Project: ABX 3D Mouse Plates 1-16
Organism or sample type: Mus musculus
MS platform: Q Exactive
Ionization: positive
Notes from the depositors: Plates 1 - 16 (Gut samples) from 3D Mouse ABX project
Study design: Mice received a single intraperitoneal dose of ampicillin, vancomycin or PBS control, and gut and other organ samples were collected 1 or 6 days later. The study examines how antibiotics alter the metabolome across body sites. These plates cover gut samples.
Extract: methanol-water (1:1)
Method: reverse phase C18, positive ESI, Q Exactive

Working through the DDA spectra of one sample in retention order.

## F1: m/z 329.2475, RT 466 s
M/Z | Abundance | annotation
329.2477 | 10000 | precursor
81.0702 | 2554 | C6H9+
121.1013 | 1976 | C9H13+
93.0701 | 1793 | C7H9+
161.1324 | 1649 | C12H17+
95.0856 | 1570 | C7H11+
107.0856 | 1532 | C8H11+
159.1170 | 1483 | C12H15+
133.1012 | 1479 | C10H13+
135.1169 | 1464 | C10H15+
67.0547 | 1455 | C5H7+
175.1484 | 1427 | C13H19+
131.0857 | 1315 | C10H11+
147.1172 | 1285 | C11H15+
269.2268 | 1218 | C20H29+
91.0543 | 1187 | C7H7+
119.0856 | 1180 | C9H11+
109.1012 | 1123 | C8H13+
Assignment: Composition C22H33O2+; not identified further.

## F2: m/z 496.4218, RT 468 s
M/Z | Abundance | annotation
89.0599 | 10000 | 
133.0860 | 5640 | 
283.1753 | 4199 | C12H27O7+
177.1123 | 1694 | 
323.3500 | 710 | 
62.0604 | 619 | 
184.0734 | 600 | 
195.1226 | 349 | 
Assignment: C26H58NO7+; most likely C26H54O7 as [M+NH4]+. No structure assigned. Class: Organooxygen compounds.
Possible structures for C26H54O7 [M+NH4]+ (probability): 0.30 3,6,9,12,15,18-Hexaoxadotriacontan-1-ol, CCCCCCCCCCCCCCOCCOCCOCCOCCOCCOCCO; 0.07 CCCCCCCCCCCCC(C)OCCOCCOCCOCCOCCOCCO (in silico); 0.63 something else

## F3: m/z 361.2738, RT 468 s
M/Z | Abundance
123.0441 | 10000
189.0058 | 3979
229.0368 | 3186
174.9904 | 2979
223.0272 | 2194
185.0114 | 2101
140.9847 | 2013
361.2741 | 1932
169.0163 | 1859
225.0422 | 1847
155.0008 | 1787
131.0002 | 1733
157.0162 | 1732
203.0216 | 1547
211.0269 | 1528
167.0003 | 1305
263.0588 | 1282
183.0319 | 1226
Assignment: No annotation.

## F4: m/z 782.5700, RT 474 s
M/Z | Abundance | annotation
184.0735 | 10000 | 
146.9817 | 8789 | C2H5NaO4P+
86.0966 | 4231 | C5H12N+
599.5010 | 543 | C37H68NaO4+
67.0549 | 488 | C5H7+
95.0858 | 478 | C7H11+
71.0858 | 457 | C5H11+
69.0700 | 452 | C5H9+
57.0704 | 426 | C4H9+
458.2807 | 424 | 
81.0704 | 387 | 
Assignment: Composition C42H82NNaO8P+; not identified further.

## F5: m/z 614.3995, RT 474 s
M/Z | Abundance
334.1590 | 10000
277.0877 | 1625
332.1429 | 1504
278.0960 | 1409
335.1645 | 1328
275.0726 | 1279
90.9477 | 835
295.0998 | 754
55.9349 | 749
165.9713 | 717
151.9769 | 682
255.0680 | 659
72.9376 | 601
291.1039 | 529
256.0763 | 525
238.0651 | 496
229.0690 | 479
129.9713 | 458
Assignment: Not annotated.
